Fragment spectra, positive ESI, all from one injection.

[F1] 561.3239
(86.0970,100%) [C5H12N+]  (116.0709,5%) [C5H10NO2+]  (129.1022,7%) [C6H13N2O+]  (157.1337,7%) [C8H17N2O+]  (161.0921,5%) [C6H13N2O3+]  (171.0766,21%) [C7H11N2O3+]  (185.1284,10%) [C9H17N2O2+]  (189.0868,9%) [C7H13N2O4+]  (199.1808,11%) [C11H23N2O+]  (227.1752,11%) [C12H23N2O2+]  (260.1608,8%) [C11H22N3O4+]  (284.1606,61%) [C13H22N3O4+]  (302.1711,21%) [C13H24N3O5+]  (415.2550,10%) [C19H35N4O6+]  (450.2726,5%)  (458.2970,4%) [C21H40N5O6+]  (468.2823,7%) [C22H38N5O6+]  (486.2910,6%) [C22H40N5O7+]
Annotation: C24H45N6O9+; most likely C24H44N6O9 as [M+H]+. No structure assigned. Class: Carboxylic acids and derivatives. Eluted at 258 s.

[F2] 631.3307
(86.0970,100%) [C5H12N+]  (157.0973,62%) [C7H13N2O2+]  (183.1494,21%) [C10H19N2O+]  (185.0925,35%) [C8H13N2O3+]  (201.1235,14%) [C9H17N2O3+]  (211.1451,6%) [C11H19N2O2+]  (229.1181,12%) [C10H17N2O4+]  (280.1660,14%) [C14H22N3O3+]  (298.1750,14%)  (316.1509,4%) [C13H22N3O6+]  (326.1706,23%)  (413.2033,46%)  (498.2928,9%)  (508.2795,6%) [C24H38N5O7+]  (526.2882,21%) [C24H40N5O8+]  (631.3272,19%) [C27H47N6O11+ precursor]
Annotation: C27H47N6O11+; most likely C27H46N6O11 as [M+H]+. No structure assigned. Class: Polypeptides. Eluted at 265 s.

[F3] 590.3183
(86.0970,6%) [C5H12N+]  (102.0554,10%) [C4H8NO2+]  (118.0865,20%) [C5H12NO2+]  (120.0810,44%) [C8H10N+]  (169.1337,40%) [C9H17N2O+]  (197.1286,36%) [C10H17N2O2+]  (199.1078,56%) [C9H15N2O3+]  (227.1027,100%) [C10H15N2O4+]  (231.1128,14%) [C13H15N2O2+]  (249.1235,13%) [C13H17N2O3+]  (265.1547,27%) [C14H21N2O3+]  (277.1181,7%) [C14H17N2O4+]  (326.1711,31%) [C15H24N3O5+]  (374.1713,24%) [C19H24N3O5+]  (445.2445,12%) [C23H33N4O5+]  (473.2393,19%) [C24H33N4O6+]  (491.2501,35%) [C24H35N4O7+]  (590.3184,67%) [C29H44N5O8+ precursor]
Annotation: C29H44N5O8+; most likely C29H43N5O8 as [M+H]+. No structure assigned. Class: Polypeptides. Eluted at 289 s.
Possible structures for C29H43N5O8 [M+H]+ (probability): CC(C)C(N)C(=O)N1CCCC1C(=O)NC(CCC(=O)O)C(=O)NC(Cc1ccccc1)C(=O)NC(C(=O)O)C(C)C (in silico) 21%; something else 79%

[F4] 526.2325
(130.0653,8%) [C9H8N+]  (132.0810,10%) [C9H10N+]  (136.0759,10%) [C8H10NO+]  (144.0810,13%) [C10H10N+]  (159.0918,100%) [C10H11N2+]  (170.0601,5%) [C11H8NO+]  (178.0867,4%) [C10H12NO2+]  (223.1079,33%) [C11H15N2O3+]  (251.1023,5%) [C12H15N2O4+]  (259.1078,65%) [C14H15N2O3+]  (276.1345,35%) [C14H18N3O3+]  (298.1765,5%) [C14H24N3O4+]  (411.2609,4%)
Annotation: C26H32N5O7+; most likely C26H31N5O7 as [M+H]+. No structure assigned. Class: Polypeptides. Eluted at 274 s.
Possible structures for C26H31N5O7 [M+H]+ (probability): CC(NC(=O)C(Cc1c[nH]c2ccccc12)NC(=O)C(Cc1ccc(O)cc1)NC(=O)C(N)CO)C(=O)O (in silico) 21%; something else 79%

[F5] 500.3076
(86.0970,100%) [C5H12N+]  (141.1022,88%) [C7H13N2O+]  (169.0972,90%) [C8H13N2O2+]  (183.1493,42%) [C10H19N2O+]  (187.1440,9%) [C9H19N2O2+]  (211.1442,21%) [C11H19N2O2+]  (215.1390,18%) [C10H19N2O3+]  (219.1339,24%) [C9H19N2O4+]  (264.1710,10%) [C14H22N3O2+]  (270.1461,5%) [C12H20N3O4+]  (282.1812,31%) [C14H24N3O3+]  (294.1810,8%) [C15H24N3O3+]  (312.1916,11%) [C15H26N3O4+]  (365.2177,10%) [C18H29N4O4+]  (383.2286,21%) [C18H31N4O5+]  (429.2696,11%) [C20H37N4O6+]  (482.2966,5%) [C23H40N5O6+]  (500.3073,54%) [C23H42N5O7+ precursor]
Annotation: C23H42N5O7+; most likely C23H41N5O7 as [M+H]+. No structure assigned. Eluted at 261 s.

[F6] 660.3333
(84.0449,51%) [C4H6NO+]  (86.0970,37%) [C5H12N+]  (101.0714,70%) [C4H9N2O+]  (130.0654,20%) [C9H8N+]  (134.0449,63%) [C4H8NO4+]  (159.0918,59%) [C10H11N2+]  (170.0600,21%) [C11H8NO+]  (186.1284,25%) [C13H16N+]  (196.1441,39%) [C10H18N3O+]  (197.1287,45%) [C10H17N2O2+]  (213.1388,20%) [C14H17N2+]  (214.1551,31%) [C10H20N3O2+]  (241.1337,59%) [C15H17N2O+]  (258.1601,100%) [C15H20N3O+]  (286.1553,47%) [C16H20N3O2+]  (357.1770,43%) [C15H25N4O6+]  (375.1881,25%) [C15H27N4O7+]  (414.2130,73%)
Annotation: C31H46N7O9+; most likely C31H45N7O9 as [M+H]+. No structure assigned. Class: Carboxylic acids and derivatives. Eluted at 284 s.
Possible structures for C31H45N7O9 [M+H]+ (probability): CCC(C)C(NC(=O)C(CCC(N)=O)NC(=O)C(NC(=O)C(N)Cc1c[nH]c2ccccc12)C(C)C)C(=O)NC(CC(=O)O)C(=O)O (in silico) 10%; something else 90%

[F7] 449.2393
(86.0970,18%) [C5H12N+]  (110.0716,4%) [C5H8N3+]  (120.0809,15%) [C8H10N+]  (127.0868,100%) [C6H11N2O+]  (136.0758,57%) [C8H10NO+]  (155.0815,81%) [C7H11N2O2+]  (157.0971,6%) [C7H13N2O2+]  (185.0912,4%)  (233.1281,6%) [C13H17N2O2+]  (290.1496,8%) [C15H20N3O3+]  (295.1646,10%) [C15H23N2O4+]  (318.1444,26%) [C16H20N3O4+]  (449.2410,12%) [C22H33N4O6+ precursor]
Annotation: C22H33N4O6+; most likely C22H32N4O6 as [M+H]+. No structure assigned. Eluted at 264 s.
Possible structures for C22H32N4O6 [M+H]+ (probability): CCC(C)C(NC(=O)C(Cc1ccc(O)cc1)NC(=O)C1CCCN1C(=O)CN)C(=O)O (in silico) 9%; CC(C)CC(NC(=O)C(Cc1ccc(O)cc1)NC(=O)C1CCCN1C(=O)CN)C(=O)O (in silico) 6%; something else 85%

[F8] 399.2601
(84.0814,14%) [C5H10N+]  (86.0971,86%) [C5H12N+]  (103.0218,13%)  (120.0811,8%) [C8H10N+]  (129.1024,20%) [C6H13N2O+]  (141.1024,13%) [C7H13N2O+]  (169.0974,19%) [C8H13N2O2+]  (173.0704,17%) [C10H9N2O+]  (183.1494,100%) [C10H19N2O+]  (189.1229,18%) [C8H17N2O3+]  (211.1443,77%) [C11H19N2O2+]  (261.0694,27%)  (275.0846,8%)  (286.1462,7%)  (286.1761,61%) [C13H24N3O4+]  (324.2288,9%) [C17H30N3O3+]  (367.0771,7%)  (399.2610,57%) [C19H35N4O5+ precursor]
Annotation: C19H35N4O5+; most likely C19H34N4O5 as [M+H]+. No structure assigned. Class: Polypeptides. Eluted at 257 s.

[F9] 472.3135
(86.0970,72%) [C5H12N+]  (129.1024,4%) [C6H13N2O+]  (132.1022,7%) [C6H14NO2+]  (136.0757,6%) [C8H10NO+]  (143.1180,40%) [C7H15N2O+]  (171.1129,100%) [C8H15N2O2+]  (185.1648,9%) [C10H21N2O+]  (189.1234,4%) [C8H17N2O3+]  (197.1286,17%) [C10H17N2O2+]  (228.1339,10%) [C10H18N3O3+]  (231.1704,21%) [C11H23N2O3+]  (242.1500,78%) [C11H20N3O3+]  (270.1808,7%) [C13H24N3O3+]  (284.1969,13%) [C14H26N3O3+]  (313.2234,44%) [C15H29N4O3+]  (341.2186,28%) [C16H29N4O4+]  (355.2712,4%) [C18H35N4O3+]  (472.3171,8%) [C22H42N5O6+ precursor]
Annotation: C22H42N5O6+; most likely C22H41N5O6 as [M+H]+. No structure assigned. Class: Polypeptides. Eluted at 277 s.

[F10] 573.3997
(84.0814,49%) [C5H10N+]  (86.0970,37%) [C5H12N+]  (129.1024,100%) [C6H13N2O+]  (143.1182,10%) [C7H15N2O+]  (183.1491,9%) [C10H19N2O+]  (185.1650,26%) [C10H21N2O+]  (212.1400,11%) [C10H18N3O2+]  (213.1601,15%) [C11H21N2O2+]  (224.1757,9%) [C12H22N3O+]  (230.1499,52%) [C10H20N3O3+]  (252.1710,7%) [C13H22N3O2+]  (270.1817,21%) [C13H24N3O3+]  (308.1958,8%)  (325.2241,24%)  (343.2335,31%) [C16H31N4O4+]  (369.2497,14%) [C18H33N4O4+]  (442.3032,34%) [C21H40N5O5+]  (573.3993,74%) [C27H53N6O7+ precursor]
Annotation: C27H53N6O7+; most likely C27H52N6O7 as [M+H]+. No structure assigned. Class: Carboxylic acids and derivatives. Eluted at 258 s.

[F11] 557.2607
(86.0971,8%) [C5H12N+]  (102.0556,5%) [C4H8NO2+]  (120.0811,8%) [C8H10N+]  (136.0759,100%) [C8H10NO+]  (166.0866,12%) [C9H12NO2+]  (201.1235,26%) [C9H17N2O3+]  (229.1184,34%) [C10H17N2O4+]  (265.1180,4%) [C13H17N2O4+]  (329.1498,42%) [C18H21N2O4+]
Annotation: C28H37N4O8+; most likely C28H36N4O8 as [M+H]+. No structure assigned. Class: Polypeptides. Eluted at 288 s.
Possible structures for C28H36N4O8 [M+H]+ (probability): CC(C)C(N)C(=O)NC(CCC(=O)O)C(=O)NC(Cc1ccc(O)cc1)C(=O)NC(Cc1ccccc1)C(=O)O 23%; something else 77%

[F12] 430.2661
(86.0971,100%) [C5H12N+]  (120.0813,4%) [C8H10N+]  (132.1021,5%) [C6H14NO2+]  (143.1180,13%) [C7H15N2O+]  (171.1130,5%) [C8H15N2O2+]  (189.1235,10%) [C8H17N2O3+]  (242.1500,9%) [C11H20N3O3+]  (299.1716,6%) [C13H23N4O4+]  (302.2076,5%) [C14H28N3O4+]  (412.2549,4%) [C19H34N5O5+]
Annotation: C19H36N5O6+; most likely C19H35N5O6 as [M+H]+. No structure assigned. Eluted at 272 s.

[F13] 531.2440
(86.0970,8%) [C5H12N+]  (130.0864,11%) [C6H12NO2+]  (136.0759,100%) [C8H10NO+]  (157.0971,4%) [C7H13N2O2+]  (166.0866,4%) [C9H12NO2+]  (175.1078,6%) [C7H15N2O3+]  (185.0922,10%) [C8H13N2O3+]  (203.1026,6%) [C8H15N2O4+]  (237.1239,5%) [C12H17N2O3+]  (329.1497,26%) [C18H21N2O4+]  (348.1553,9%) [C17H22N3O5+]
Annotation: C26H35N4O8+; most likely C26H34N4O8 as [M+H]+. No structure assigned. Class: Polypeptides. Eluted at 276 s.
Possible structures for C26H34N4O8 [M+H]+ (probability): CC(O)C(N)C(=O)NC(C(=O)NC(Cc1ccc(O)cc1)C(=O)NC(Cc1ccccc1)C(=O)O)C(C)O (in silico) 19%; something else 81%

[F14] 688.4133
(86.0969,5%) [C5H12N+]  (89.9941,2%)  (112.0875,5%) [C5H10N3+]  (113.0715,8%) [C5H9N2O+]  (120.0808,15%) [C8H10N+]  (159.0918,3%) [C10H11N2+]  (171.0465,3%)  (211.1552,5%) [C10H19N4O+]  (212.1403,6%) [C10H18N3O2+]  (215.1920,3%)  (237.1345,13%)  (328.1834,3%)  (354.2145,5%)  (575.3275,3%)  (589.3500,6%)  (688.4146,100%) [C33H54N9O7+ precursor]
Annotation: C33H54N9O7+; most likely C33H53N9O7 as [M+H]+. No structure assigned. Eluted at 280 s.

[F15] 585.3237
(86.0970,52%) [C5H12N+]  (133.0608,36%) [C4H9N2O3+]  (183.1492,29%) [C10H19N2O+]  (197.1285,10%) [C10H17N2O2+]  (199.1078,46%) [C9H15N2O3+]  (211.1441,35%) [C11H19N2O2+]  (215.1394,11%) [C10H19N2O3+]  (227.1028,90%) [C10H15N2O4+]  (229.1178,9%)  (246.1440,14%)  (270.1086,38%) [C11H16N3O5+]  (293.0788,18%)  (340.1864,62%) [C16H26N3O5+]  (355.1977,11%)  (453.2708,15%) [C22H37N4O6+]  (455.2126,12%) [C20H31N4O8+]  (472.2405,33%) [C20H34N5O8+]  (585.3237,100%) [C26H45N6O9+ precursor]
Annotation: C26H45N6O9+; most likely C26H44N6O9 as [M+H]+. No structure assigned. Eluted at 261 s.
Possible structures for C26H44N6O9 [M+H]+ (probability): CCC(C)C(N)C(=O)N1CCCC1C(=O)NC(CCC(=O)O)C(=O)NC(C(=O)NC(CC(N)=O)C(=O)O)C(C)CC (in silico) 11%; CCC(C)C(N)C(=O)N1CCCC1C(=O)NC(CCC(=O)O)C(=O)NC(CC(C)C)C(=O)NC(CC(N)=O)C(=O)O (in silico) 4%; something else 85%

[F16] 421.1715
(86.0971,10%) [C5H12N+]  (120.0810,5%) [C8H10N+]  (243.0878,34%)  (244.0956,100%)  (378.1535,59%)  (379.1613,50%) [C17H23N4O6+]  (421.1712,16%) [C19H25N4O7+ precursor]
Annotation: C19H25N4O7+; most likely C19H24N4O7 as [M+H]+. No structure assigned. Eluted at 285 s.
Possible structures for C19H24N4O7 [M+H]+ (probability): CC(=O)N1c2cc(C)c(C)cc2N(CC(O)C(O)C(O)CO)c2[nH]c(=O)[nH]c(=O)c21 (in silico) 20%; something else 80%

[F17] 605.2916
(130.0653,51%) [C9H8N+]  (159.0917,67%) [C10H11N2+]  (169.1333,22%) [C9H17N2O+]  (170.0602,58%) [C11H8NO+]  (171.1126,23%) [C8H15N2O2+]  (181.0973,22%) [C9H13N2O2+]  (185.0919,16%) [C8H13N2O3+]  (199.1083,18%) [C9H15N2O3+]  (203.1029,35%) [C8H15N2O4+]  (221.1130,17%) [C8H17N2O5+]  (239.1180,36%) [C15H15N2O+]  (256.1457,18%) [C15H18N3O+]  (282.1454,15%) [C13H20N3O4+]  (284.1395,22%) [C16H18N3O2+]  (286.1399,24%) [C12H20N3O5+]  (385.1881,25%)  (419.2134,23%) [C17H31N4O8+]  (605.2922,100%) [C28H41N6O9+ precursor]
Annotation: C28H41N6O9+; most likely C28H40N6O9 as [M+H]+. No structure assigned. Class: Polypeptides. Eluted at 263 s.
Possible structures for C28H40N6O9 [M+H]+ (probability): CC(O)C(NC(=O)C(NC(=O)C(NC(=O)C1CCCN1C(=O)C(N)Cc1c[nH]c2ccccc12)C(C)O)C(C)O)C(=O)O (in silico) 21%; something else 79%

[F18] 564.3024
(86.0970,54%) [C5H12N+]  (102.0554,6%) [C4H8NO2+]  (110.0716,4%) [C5H8N3+]  (120.0811,45%) [C8H10N+]  (185.1647,4%) [C10H21N2O+]  (201.1233,5%) [C9H17N2O3+]  (215.1392,50%) [C10H19N2O3+]  (217.1351,5%) [C13H17N2O+]  (219.1496,27%) [C13H19N2O+]  (223.1075,19%) [C11H15N2O3+]  (243.1340,100%) [C11H19N2O4+]  (247.1442,24%) [C14H19N2O2+]  (322.1772,11%) [C16H24N3O4+]  (342.2030,24%) [C16H28N3O5+]  (564.3060,4%) [C27H42N5O8+ precursor]
Annotation: C27H42N5O8+; most likely C27H41N5O8 as [M+H]+. No structure assigned. Eluted at 286 s.

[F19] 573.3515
(86.0970,9%) [C5H12N+]  (112.0872,13%) [C5H10N3+]  (115.0872,3%) [C5H11N2O+]  (140.0819,5%) [C6H10N3O+]  (157.1086,8%) [C6H13N4O+]  (159.0918,11%) [C10H11N2+]  (183.1494,7%) [C10H19N2O+]  (211.1446,2%) [C11H19N2O2+]  (225.1711,30%) [C11H21N4O+]  (242.1977,4%) [C11H24N5O+]  (253.1660,8%) [C12H21N4O2+]  (270.1928,3%) [C12H24N5O2+]  (287.1379,8%) [C12H15N8O+]  (288.2031,3%) [C12H26N5O3+]  (457.2574,5%) [C23H33N6O4+]  (474.2828,10%) [C23H36N7O4+]  (556.3257,6%) [C28H42N7O5+]  (573.3511,100%) [C28H45N8O5+ precursor]
Annotation: C28H45N8O5+; most likely C28H44N8O5 as [M+H]+. No structure assigned. Class: Polypeptides. Eluted at 275 s.

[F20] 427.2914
(86.0970,37%) [C5H12N+]  (98.0605,7%) [C5H8NO+]  (104.0531,7%)  (110.0717,9%) [C5H8N3+]  (120.0810,12%) [C8H10N+]  (169.1337,100%) [C9H17N2O+]  (183.1494,52%) [C10H19N2O+]  (197.1287,77%) [C10H17N2O2+]  (211.1443,58%) [C11H19N2O2+]  (217.1545,17%) [C10H21N2O3+]  (231.1698,5%) [C11H23N2O3+]  (296.1974,7%) [C15H26N3O3+]  (310.2126,26%) [C16H28N3O3+]  (314.2073,40%) [C15H28N3O4+]  (328.2222,12%) [C16H30N3O4+]  (427.2917,61%) [C21H39N4O5+ precursor]
Annotation: C21H39N4O5+; most likely C21H38N4O5 as [M+H]+. No structure assigned. Class: Polypeptides. Eluted at 275 s.
Possible structures for C21H38N4O5 [M+H]+ (probability): CCC(C)C(N)C(=O)N1CCCC1C(=O)NC(C(=O)NC(C(=O)O)C(C)C)C(C)C (in silico) 8%; CC(C)CC(N)C(=O)N1CCCC1C(=O)NC(C(=O)NC(C(=O)O)C(C)C)C(C)C (in silico) 7%; something else 85%

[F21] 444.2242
(86.0970,67%) [C5H12N+]  (125.0713,19%) [C6H9N2O+]  (129.1026,16%) [C6H13N2O+]  (130.0656,17%) [C9H8N+]  (141.1022,99%) [C7H13N2O+]  (157.1337,45%) [C8H17N2O+]  (159.0917,100%) [C10H11N2+]  (169.0971,66%) [C8H13N2O2+]  (185.1287,41%) [C9H17N2O2+]  (256.1422,27%)  (256.1676,21%)  (258.1565,18%) [C10H20N5O3+]  (259.1078,68%) [C14H15N2O3+]  (276.1344,42%) [C14H18N3O3+]  (284.1391,23%) [C16H18N3O2+]  (355.1762,25%) [C19H23N4O3+]  (373.1879,37%) [C19H25N4O4+]  (444.2254,38%) [C22H30N5O5+ precursor]
Annotation: C22H30N5O5+; most likely C22H29N5O5 as [M+H]+. No structure assigned. Class: Polypeptides. Eluted at 261 s.
Possible structures for C22H29N5O5 [M+H]+ (probability): CC(N)C(=O)N1CCCC1C(=O)NC(Cc1c[nH]c2ccccc12)C(=O)NC(C)C(=O)O (in silico) 21%; something else 79%

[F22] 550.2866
(86.0970,39%) [C5H12N+]  (127.0868,84%) [C6H11N2O+]  (155.0815,100%) [C7H11N2O2+]  (182.0813,12%) [C9H12NO3+]  (183.1492,12%) [C10H19N2O+]  (215.1389,6%) [C10H19N2O3+]  (240.1706,15%) [C12H22N3O2+]  (250.1550,8%) [C13H20N3O2+]  (268.1656,20%) [C13H22N3O3+]  (283.1288,24%) [C13H19N2O5+]  (341.2186,8%)  (351.2029,8%)  (369.2133,18%) [C17H29N4O5+]  (550.2861,7%) [C26H40N5O8+ precursor]
Annotation: C26H40N5O8+; most likely C26H39N5O8 as [M+H]+. No structure assigned. Class: Polypeptides. Eluted at 258 s.

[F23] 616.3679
(86.0974,13%) [C5H12N+]  (145.0976,14%) [C6H13N2O2+]  (169.0974,11%) [C8H13N2O2+]  (173.0922,19%) [C7H13N2O3+]  (183.1135,10%) [C9H15N2O2+]  (186.1235,17%) [C8H16N3O2+]  (197.0926,18%) [C9H13N2O3+]  (201.1236,9%) [C9H17N2O3+]  (214.1188,100%) [C9H16N3O3+]  (297.1543,13%) [C12H25O8+]  (304.1867,8%) [C13H26N3O5+]  (313.1877,19%)  (368.1944,14%)  (386.2040,11%) [C16H28N5O6+]  (396.2254,9%)  (414.2350,14%) [C18H32N5O6+]  (467.2625,14%)  (485.2734,16%)
Annotation: C27H50N7O9+; most likely C27H49N7O9 as [M+H]+. No structure assigned. Eluted at 271 s.

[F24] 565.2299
(100.0762,100%) [C5H10NO+]  (120.0811,10%) [C8H10N+]  (128.0706,5%) [C6H10NO2+]  (142.0863,25%) [C7H12NO2+]  (145.0973,17%) [C6H13N2O2+]  (147.0765,11%) [C5H11N2O3+]  (159.1128,13%) [C7H15N2O2+]  (163.1078,8%) [C6H15N2O3+]  (173.1287,9%) [C8H17N2O2+]  (201.1229,6%) [C9H17N2O3+]  (205.1183,72%) [C8H17N2O4+]  (255.0977,17%) [C17H13F2+]  (265.0828,5%)  (272.1601,5%)  (273.1086,7%)  (315.1187,8%)  (519.2275,9%) [C31H30F3N2O2+]  (547.2248,15%) [C32H30F3N2O3+]
Annotation: Formula only (level 4): C32H31F3N2O4, [M+H]+. Eluted at 261 s.

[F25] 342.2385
(86.0970,23%) [C5H12N+]  (120.0810,6%)  (183.1493,17%) [C10H19N2O+]  (211.1440,13%) [C11H19N2O2+]  (229.1548,100%) [C11H21N2O3+]  (342.2386,20%) [C17H32N3O4+ precursor]
Annotation: diprotin A, C17H31N3O4, [M+H]+, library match (level 2). SMILES CCC(C)C(N)C(=O)N1CCCC1C(=O)NC(C(=O)O)C(C)CC Isomers are not excluded. (Organic acids and derivatives / Carboxylic acids and derivatives). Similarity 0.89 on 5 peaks. Eluted at 266 s.

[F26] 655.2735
(130.0654,5%) [C9H8N+]  (132.0811,6%) [C9H10N+]  (136.0758,100%) [C8H10NO+]  (144.0806,8%) [C10H10N+]  (159.0918,58%) [C10H11N2+]  (181.0607,7%) [C8H9N2O3+]  (187.0867,5%) [C11H11N2O+]  (191.0818,7%) [C10H11N2O2+]  (199.0712,11%) [C8H11N2O4+]  (217.0818,5%) [C8H13N2O5+]  (259.1080,33%) [C14H15N2O3+]  (276.1343,22%) [C14H18N3O3+]  (322.1550,8%) [C19H20N3O2+]  (350.1490,7%)  (362.1348,14%) [C17H20N3O6+]  (380.1476,11%)  (566.2271,5%) [C28H32N5O8+]
Annotation: C31H39N6O10+; most likely C31H38N6O10 as [M+H]+. No structure assigned. Class: Polypeptides. Eluted at 279 s.
Possible structures for C31H38N6O10 [M+H]+ (probability): CC(NC(=O)C(Cc1c[nH]c2ccccc12)NC(=O)C(Cc1ccc(O)cc1)NC(=O)C(CO)NC(=O)C(N)CCC(=O)O)C(=O)O (in silico) 21%; something else 79%

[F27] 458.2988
(86.0970,100%) [C5H12N+]  (118.0866,8%) [C5H12NO2+]  (120.0811,5%) [C8H10N+]  (129.1026,18%) [C6H13N2O+]  (157.0974,13%) [C7H13N2O2+]  (157.1336,54%) [C8H17N2O+]  (171.1132,4%) [C8H15N2O2+]  (185.1286,62%) [C9H17N2O2+]  (185.1647,23%) [C10H21N2O+]  (189.1235,9%) [C8H17N2O3+]  (203.1397,10%) [C9H19N2O3+]  (211.1433,7%)  (213.1600,16%) [C11H21N2O2+]  (256.1658,53%) [C12H22N3O3+]  (270.1811,31%) [C13H24N3O3+]  (274.1768,6%) [C12H24N3O4+]  (341.2555,12%) [C17H33N4O3+]  (369.2500,14%) [C18H33N4O4+]
Annotation: C21H40N5O6+; most likely C21H39N5O6 as [M+H]+. No structure assigned. Class: Polypeptides. Eluted at 258 s.

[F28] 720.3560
(86.0970,8%) [C5H12N+]  (127.0868,22%) [C6H11N2O+]  (129.1025,9%) [C6H13N2O+]  (136.0759,23%) [C8H10NO+]  (155.0816,100%) [C7H11N2O2+]  (172.1081,16%) [C7H14N3O2+]  (212.1031,33%) [C9H14N3O3+]  (226.1552,20%) [C11H20N3O2+]  (235.1444,7%) [C13H19N2O2+]  (254.1497,28%) [C12H20N3O3+]  (265.1662,12%)  (283.1765,43%)  (311.1712,21%)  (325.1873,9%)  (396.2607,23%)  (424.2552,24%)  (550.2501,20%)  (720.3555,20%) [C33H50N7O11+ precursor]
Annotation: C33H50N7O11+; most likely C33H49N7O11 as [M+H]+. No structure assigned. Class: Polypeptides. Eluted at 264 s.

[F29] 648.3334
(86.0970,13%) [C5H12N+]  (120.0809,11%) [C8H10N+]  (130.0500,7%) [C5H8NO3+]  (147.0765,32%) [C5H11N2O3+]  (171.1127,7%) [C8H15N2O2+]  (227.1029,6%) [C10H15N2O4+]  (240.1345,8%) [C11H18N3O3+]  (244.1292,100%) [C10H18N3O4+]  (258.1442,5%)  (648.3299,8%) [C30H46N7O9+ precursor]
Annotation: Ion formula C30H46N7O9+; adduct and structure open. Class: Polypeptides. Eluted at 263 s.

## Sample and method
Organism or sample type: Escherichia coli
Instrument: Q Exactive
Study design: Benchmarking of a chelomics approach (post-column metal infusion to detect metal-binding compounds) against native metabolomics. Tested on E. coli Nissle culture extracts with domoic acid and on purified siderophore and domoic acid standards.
Strain: Nissle
Method: chelomics
Material: culture extract
Treatment: domoic acid
Data set: 01212021 Chelomics-versus-native-metabolomics benchmarking data
Tags: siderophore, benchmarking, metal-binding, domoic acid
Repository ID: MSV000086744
